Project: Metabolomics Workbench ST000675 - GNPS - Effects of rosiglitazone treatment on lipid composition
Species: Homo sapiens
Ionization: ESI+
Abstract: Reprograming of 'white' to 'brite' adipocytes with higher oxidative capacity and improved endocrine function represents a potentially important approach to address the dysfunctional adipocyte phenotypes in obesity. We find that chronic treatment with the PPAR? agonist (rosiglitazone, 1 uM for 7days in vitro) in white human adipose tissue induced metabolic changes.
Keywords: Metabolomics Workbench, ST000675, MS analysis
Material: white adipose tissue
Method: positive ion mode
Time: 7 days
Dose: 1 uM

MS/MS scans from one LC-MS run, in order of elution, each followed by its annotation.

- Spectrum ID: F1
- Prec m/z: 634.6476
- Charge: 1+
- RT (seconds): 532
[266.285]=0.217 [C18H36N+] [268.301]=0.034 [C18H38N+] [284.295]=0.037 [C18H38NO+] [294.319]=0.010 [368.389]=0.098 [C24H50NO+] [616.639]=0.344 [C42H82NO+] [634.647]=1.000 [precursor]
$$$$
The ion is C42H84NO2+. Estimated probability 1.00.

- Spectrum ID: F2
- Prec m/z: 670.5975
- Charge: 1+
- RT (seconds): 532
[239.235]=0.022 [369.296]=0.039 [383.317]=0.173 [C23H43O4+] [397.331]=0.723 [C24H45O4+] [411.346]=0.177 [C25H47O4+] [425.362]=0.232 [C26H49O4+] [453.395]=0.050 [C28H53O4+] [467.405]=0.020 [481.424]=0.044 [C30H57O4+] [495.438]=0.051 [C31H59O4+]
[509.459]=0.039 [C32H61O4+] [523.470]=0.199 [C33H63O4+] [537.485]=0.258 [C34H65O4+] [551.504]=0.086 [C35H67O4+] [565.520]=0.220 [C36H69O4+] [635.580]=0.035 [670.596]=1.000 [precursor]
$$$$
Level 3: TG 37:0 | C40H76O6 | [M+NH4]+.

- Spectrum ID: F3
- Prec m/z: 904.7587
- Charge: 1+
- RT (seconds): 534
[259.206]=0.039 [C18H27O+] [261.222]=0.058 [C18H29O+] [275.200]=0.029 [277.216]=0.120 [C18H29O2+] [293.212]=0.169 [C18H29O3+] [313.275]=0.061 [C19H37O3+] [467.373]=0.044 [C28H51O5+] [491.374]=0.049 [C30H51O5+] [505.385]=0.032 [513.394]=0.028
[529.390]=0.031 [531.403]=0.026 [571.470]=0.068 [C37H63O4+] [573.487]=0.153 [C37H65O4+] [575.502]=0.977 [C37H67O4+] [577.518]=0.515 [C37H69O4+] [587.468]=0.163 [C37H63O5+] [589.482]=0.431 [C37H65O5+] [595.471]=0.054 [597.487]=0.249
[599.504]=0.039 [605.476]=0.571 [C37H65O6+] [613.482]=0.799 [615.497]=0.111 [C39H67O5+] [631.493]=0.823 [C39H67O6+] [729.602]=0.081 [C46H81O6+] [745.594]=0.045 [C46H81O7+] [769.631]=0.121 [786.658]=0.035 [835.715]=0.084
[851.710]=0.350 [C55H95O6+] [853.725]=0.948 [869.720]=0.786 [C55H97O7+] [886.746]=0.250 [C55H100NO7+] [887.729]=0.165 [C55H99O8+] [904.755]=1.000 [precursor]
$$$$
The ion is C55H102NO8+. Class: Glycerolipids. Estimated probability 0.99.

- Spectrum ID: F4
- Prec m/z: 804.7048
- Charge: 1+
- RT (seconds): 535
[88.115]=0.435 [313.275]=0.030 [337.272]=0.021 [493.425]=0.190 [C31H57O4+] [505.383]=0.044 [507.399]=0.040 [519.438]=0.076 [C33H59O4+] [521.459]=0.078 [C33H61O4+] [523.469]=0.021 [524.473]=0.028
[531.401]=0.054 [533.414]=0.022 [545.457]=0.124 [C35H61O4+] [547.472]=0.538 [C35H63O4+] [548.478]=0.021 [549.488]=0.059 [C35H65O4+] [559.434]=0.024 [573.486]=0.434 [C37H65O4+] [575.502]=1.000 [C37H67O4+] [576.507]=0.027
[577.514]=0.022 [601.518]=0.637 [C39H69O4+] [603.538]=0.083 [C39H71O4+] [787.641]=0.154
$$$$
The ion is C50H94NO6+. Class: Glycerolipids. Estimated probability 0.98.

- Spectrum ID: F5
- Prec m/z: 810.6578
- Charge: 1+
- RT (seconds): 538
[253.219]=0.026 [337.272]=0.022 [463.379]=0.021 [489.392]=0.222 [C31H53O4+] [491.410]=0.106 [C31H55O4+] [495.440]=0.304 [C31H59O4+] [513.398]=0.061 [C33H53O4+] [515.414]=0.036 [517.421]=0.027 [523.472]=0.543 [C33H63O4+]
[537.450]=1.000 [C33H61O5+] [549.483]=0.022 [551.506]=0.061 [C35H67O4+] [565.481]=0.949 [C35H65O5+] [577.518]=0.103 [C37H69O4+] [593.513]=0.245 [C37H69O5+] [595.477]=0.026 [597.489]=0.035 [599.499]=0.069 [605.551]=0.024
[621.490]=0.043 [C41H65O4+] [623.505]=0.065 [C41H67O4+] [775.623]=0.021 [793.661]=0.224
$$$$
The ion is C51H88NO6+. Class: Glycerolipids. Estimated probability 0.97.

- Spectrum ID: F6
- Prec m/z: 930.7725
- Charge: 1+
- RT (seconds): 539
[88.114]=0.023 [259.206]=0.017 [261.222]=0.013 [265.253]=0.012 [275.202]=0.021 [C18H27O2+] [277.217]=0.031 [C18H29O2+] [293.212]=0.059 [C18H29O3+] [339.289]=0.032 [C21H39O3+] [475.383]=0.012 [491.373]=0.024 [C30H51O5+]
[493.388]=0.026 [531.405]=0.016 [575.503]=0.028 [C37H67O4+] [595.471]=0.024 [597.485]=0.101 [C39H65O4+] [599.501]=0.063 [C39H67O4+] [601.518]=0.282 [C39H69O4+] [603.533]=0.277 [C39H71O4+] [611.470]=0.013 [613.482]=0.316 [C39H65O5+]
[615.497]=0.163 [C39H67O5+] [617.515]=0.015 [629.472]=0.036 [631.492]=0.494 [C39H67O6+] [633.508]=0.017 [639.496]=0.018 [755.615]=0.041 [C48H83O6+] [771.607]=0.019 [795.650]=0.034 [861.728]=0.022
[877.726]=0.151 [C57H97O6+] [879.741]=0.417 [895.735]=0.394 [C57H99O7+] [912.764]=0.104 [C57H102NO7+] [913.747]=0.076 [C57H101O8+] [930.775]=1.000 [precursor]
$$$$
The ion is C57H104NO8+. Class: Glycerolipids. Estimated probability 0.99.

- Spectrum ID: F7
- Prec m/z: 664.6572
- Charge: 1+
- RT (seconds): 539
[264.269]=0.332 [C18H34N+] [278.285]=0.160 [C19H36N+] [282.281]=0.064 [C18H36NO+] [296.291]=0.022 [407.318]=0.039 [616.641]=0.040 [628.642]=0.088 [C43H82NO+] [646.651]=1.000 [C43H84NO2+] [647.566]=0.109 [664.657]=0.311 [precursor]
$$$$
Cer 43:1;O2, C43H85NO3, [M+H]+; ceramide by its class-specific fragments. Only the total of carbons and double bonds is known.

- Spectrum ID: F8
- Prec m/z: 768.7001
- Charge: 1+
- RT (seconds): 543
[60.085]=0.026 [74.101]=0.040 [88.112]=0.038 [102.129]=0.620 [109.102]=0.022 [155.104]=0.050 [239.233]=0.022 [467.368]=0.075 [467.387]=0.103 [469.378]=0.029
[493.392]=0.039 [495.403]=0.364 [495.460]=0.023 [521.470]=0.024 [523.469]=0.040 [549.468]=0.033 [549.512]=0.033 [551.487]=0.041 [565.515]=0.025 [577.507]=0.079
[578.517]=0.057 [579.534]=1.000 [C37H71O4+] [751.539]=0.048
$$$$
The ion is C47H94NO6+. Class: Glycerolipids. Estimated probability 0.99.

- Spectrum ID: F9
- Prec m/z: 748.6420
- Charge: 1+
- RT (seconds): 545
[261.221]=0.016 [C18H29O+] [263.238]=0.011 [C18H31O+] [337.274]=0.011 [C21H37O3+] [449.361]=0.076 [C28H49O4+] [451.378]=0.217 [C28H51O4+] [453.393]=0.080 [C28H53O4+] [463.378]=0.029 [C29H51O4+] [465.389]=0.013 [474.361]=0.017 [475.377]=0.112 [C30H51O4+]
[477.395]=0.063 [C30H53O4+] [479.414]=0.012 [C30H55O4+] [489.393]=0.127 [C31H53O4+] [491.406]=0.037 [502.394]=0.011 [503.407]=0.054 [C32H55O4+] [505.420]=0.023 [517.429]=0.014 [C33H57O4+] [519.437]=0.021 [524.474]=0.035
[525.481]=0.043 [531.438]=0.021 [C34H59O4+] [533.459]=0.027 [C34H61O4+] [535.471]=0.011 [C34H63O4+] [545.450]=0.016 [547.471]=0.105 [C35H63O4+] [559.470]=0.036 [C36H63O4+] [561.488]=0.129 [C36H65O4+] [573.487]=0.077 [C37H65O4+] [575.503]=0.088 [C37H67O4+]
[587.507]=0.023 [C38H67O4+] [601.516]=0.049 [C39H69O4+] [615.532]=0.013 [C40H71O4+] [713.603]=0.016 [731.617]=0.049 [C46H83O6+] [748.642]=1.000 [precursor]
$$$$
Level 3: TG 43:3 | C46H82O6 | [M+NH4]+.

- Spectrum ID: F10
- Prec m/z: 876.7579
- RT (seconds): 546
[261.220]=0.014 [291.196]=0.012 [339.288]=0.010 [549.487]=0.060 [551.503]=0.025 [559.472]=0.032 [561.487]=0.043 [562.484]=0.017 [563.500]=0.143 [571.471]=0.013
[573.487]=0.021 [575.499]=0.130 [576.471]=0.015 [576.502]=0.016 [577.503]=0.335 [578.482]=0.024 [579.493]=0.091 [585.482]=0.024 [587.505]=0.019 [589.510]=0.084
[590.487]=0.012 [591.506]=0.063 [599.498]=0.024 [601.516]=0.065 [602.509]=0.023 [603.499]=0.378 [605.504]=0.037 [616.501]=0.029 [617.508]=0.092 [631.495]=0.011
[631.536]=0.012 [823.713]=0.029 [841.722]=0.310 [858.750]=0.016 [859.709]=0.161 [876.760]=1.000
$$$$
No confident match or formula.

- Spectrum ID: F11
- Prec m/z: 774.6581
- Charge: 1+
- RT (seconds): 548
[261.223]=0.011 [263.236]=0.015 [C18H31O+] [465.397]=0.008 [475.376]=0.056 [C30H51O4+] [477.394]=0.314 [C30H53O4+] [479.409]=0.123 [C30H55O4+] [489.393]=0.072 [C31H53O4+] [491.408]=0.021 [C31H55O4+] [501.388]=0.012 [503.409]=0.055 [C32H55O4+]
[505.421]=0.009 [515.410]=0.021 [C33H55O4+] [517.426]=0.020 [C33H57O4+] [519.445]=0.010 [520.508]=0.020 [C34H66NO2+] [528.411]=0.009 [529.414]=0.020 [531.440]=0.021 [C34H59O4+] [545.457]=0.020 [C35H61O4+] [547.473]=0.007
[549.490]=0.008 [550.491]=0.039 [551.491]=0.048 [557.452]=0.013 [559.475]=0.030 [C36H63O4+] [561.497]=0.012 [571.476]=0.018 [C37H63O4+] [573.487]=0.054 [C37H65O4+] [585.487]=0.029 [C38H65O4+] [587.500]=0.075
[599.504]=0.181 [C39H67O4+] [601.516]=0.019 [C39H69O4+] [739.625]=0.014 [C48H83O5+] [756.706]=0.008 [757.631]=0.121 [C48H85O6+] [774.659]=1.000 [precursor]
$$$$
Level 3: TG 45:4 | C48H84O6 | [M+NH4]+.

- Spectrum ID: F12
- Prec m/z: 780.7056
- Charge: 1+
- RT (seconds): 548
[88.114]=0.345 [481.392]=0.015 [495.440]=0.021 [507.301]=0.015 [507.403]=0.045 [521.455]=0.101 [C33H61O4+] [523.472]=0.185 [C33H63O4+] [549.484]=0.265 [551.500]=0.036 [C35H67O4+] [577.518]=0.685 [C37H69O4+]
[763.640]=0.022 [780.695]=1.000
$$$$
The ion is C48H94NO6+. Class: Glycerolipids. Estimated probability 0.97.

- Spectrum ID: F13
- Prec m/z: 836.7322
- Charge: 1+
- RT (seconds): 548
[279.232]=0.035 [C18H31O2+] [491.408]=0.080 [521.455]=0.054 [C33H61O4+] [523.471]=0.469 [C33H63O4+] [535.434]=0.023 [537.451]=0.261 [C33H61O5+] [549.487]=0.244 [C35H65O4+] [551.502]=0.041 [C35H67O4+] [563.466]=1.000 [C35H63O5+] [565.481]=0.113 [C35H65O5+]
[577.519]=0.087 [C37H69O4+] [591.496]=0.487 [C37H67O5+] [619.525]=0.047 [819.704]=0.328 [836.727]=0.926 [precursor]
$$$$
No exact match. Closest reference: TG 47:1 ([M+NH4]+ 808.7389), shifted by +27.9949 (+CO). So [M+NH4]+ of C51H94O7. The formula is firmer than the structure.

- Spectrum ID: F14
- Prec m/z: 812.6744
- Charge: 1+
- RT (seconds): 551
[259.206]=0.008 [C18H27O+] [261.222]=0.014 [C18H29O+] [263.239]=0.007 [C18H31O+] [287.237]=0.010 [C20H31O+] [313.256]=0.008 [C22H33O+] [317.251]=0.008 [C21H33O2+] [337.275]=0.016 [C21H37O3+] [463.372]=0.009 [465.392]=0.038 [C29H53O4+] [489.393]=0.011 [C31H53O4+]
[491.408]=0.097 [C31H55O4+] [493.426]=0.007 [C31H57O4+] [513.393]=0.020 [C33H53O4+] [515.407]=0.133 [C33H55O4+] [517.424]=0.180 [C33H57O4+] [519.439]=0.105 [C33H59O4+] [521.448]=0.009 [523.469]=0.013 [539.411]=0.020 [C35H55O4+] [541.420]=0.032
[543.439]=0.008 [C35H59O4+] [545.459]=0.015 [C35H61O4+] [551.502]=0.022 [C35H67O4+] [567.436]=0.007 [569.452]=0.033 [571.469]=0.020 [C37H63O4+] [573.484]=0.016 [C37H65O4+] [595.470]=0.082 [C39H63O4+] [597.486]=0.119 [C39H65O4+] [599.502]=0.046 [C39H67O4+]
[601.516]=0.034 [623.501]=0.023 [C41H67O4+] [625.517]=0.029 [C41H69O4+] [777.634]=0.020 [795.644]=0.176 [812.672]=1.000 [precursor]
$$$$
The ion is C51H90NO6+. Class: Glycerolipids. Estimated probability 0.96.

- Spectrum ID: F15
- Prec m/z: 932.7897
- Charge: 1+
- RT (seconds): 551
[88.115]=0.018 [259.207]=0.022 [261.222]=0.046 [C18H29O+] [265.254]=0.023 [277.218]=0.090 [C18H29O2+] [293.212]=0.018 [333.243]=0.019 [339.290]=0.056 [C21H39O3+] [475.379]=0.028 [477.392]=0.028
[491.374]=0.022 [493.389]=0.054 [531.404]=0.044 [C33H55O5+] [533.421]=0.027 [577.517]=0.020 [597.486]=0.082 [599.502]=0.257 [C39H67O4+] [601.518]=0.081 [C39H69O4+] [603.534]=0.781 [C39H71O4+] [605.550]=0.045 [C39H73O4+]
[613.482]=0.144 [615.497]=0.851 [C39H67O5+] [617.513]=0.111 [C39H69O5+] [631.492]=0.089 [C39H67O6+] [633.507]=0.080 [C39H69O6+] [757.631]=0.060 [C48H85O6+] [773.627]=0.038 [C48H85O7+] [797.662]=0.082 [814.690]=0.020 [863.745]=0.058
[879.740]=0.233 [C57H99O6+] [881.756]=0.629 [897.751]=0.615 [C57H101O7+] [914.777]=0.196 [C57H104NO7+] [915.762]=0.028 [932.788]=1.000 [precursor]
$$$$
The ion is C57H106NO8+. Class: Glycerolipids. Estimated probability 0.99.

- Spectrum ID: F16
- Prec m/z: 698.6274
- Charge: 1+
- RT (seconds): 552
[211.206]=0.017 [239.238]=0.015 [397.331]=0.025 [411.347]=0.083 [C25H47O4+] [425.363]=0.640 [C26H49O4+] [439.378]=0.235 [C27H51O4+] [453.394]=0.389 [C28H53O4+] [467.409]=0.071 [C29H55O4+] [481.424]=0.191 [C30H57O4+] [495.442]=0.075 [C31H59O4+]
[509.454]=0.231 [C32H61O4+] [523.471]=0.314 [C33H63O4+] [537.486]=0.120 [C34H65O4+] [551.503]=0.095 [C35H67O4+] [565.520]=0.089 [C36H69O4+] [698.628]=1.000 [precursor]
$$$$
triacylglycerol; TG 39:0; C42H80O6; [M+NH4]+. Only the total of carbons and double bonds is known.

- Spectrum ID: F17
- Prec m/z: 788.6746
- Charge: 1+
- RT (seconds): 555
[245.227]=0.021 [261.222]=0.026 [263.238]=0.064 [C18H31O+] [337.273]=0.026 [489.393]=0.297 [C31H53O4+] [491.407]=1.000 [C31H55O4+] [493.424]=0.168 [C31H57O4+] [517.424]=0.413 [C33H57O4+] [519.440]=0.047 [C33H59O4+] [543.441]=0.047 [C35H59O4+]
[545.455]=0.407 [C35H61O4+] [547.471]=0.028 [571.472]=0.111 [C37H63O4+] [573.486]=0.395 [C37H65O4+] [599.501]=0.670 [C39H67O4+] [601.517]=0.303 [C39H69O4+] [753.637]=0.053 [C49H85O5+] [771.645]=0.391 [788.671]=0.641 [precursor]
$$$$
The ion is best explained as C49H90NO6+.

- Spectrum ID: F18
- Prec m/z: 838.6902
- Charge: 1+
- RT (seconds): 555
[281.251]=0.009 [313.270]=0.011 [337.273]=0.016 [489.389]=0.010 [491.409]=0.036 [C31H55O4+] [517.422]=0.064 [519.438]=0.038 [C33H59O4+] [521.454]=0.010 [523.469]=0.216 [C33H63O4+] [537.452]=0.013
[541.420]=0.084 [543.437]=0.095 [545.455]=0.072 [C35H61O4+] [547.464]=0.014 [549.484]=0.028 [551.501]=0.075 [C35H67O4+] [564.468]=0.017 [C34H62NO5+] [565.481]=0.418 [C35H65O5+] [567.436]=0.019 [571.472]=0.011
[577.516]=0.075 [C37H69O4+] [579.522]=0.014 [593.512]=0.149 [C37H69O5+] [595.468]=0.052 [597.489]=0.080 [C39H65O4+] [599.500]=0.033 [C39H67O4+] [605.540]=0.009 [623.500]=0.021 [C41H67O4+] [649.514]=0.022 [651.538]=0.011
[803.662]=0.018 [C53H87O5+] [821.664]=0.163 [C53H89O6+] [838.698]=1.000 [precursor]
$$$$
Lipid: TG 50:7 (C53H88O6, [M+NH4]+).
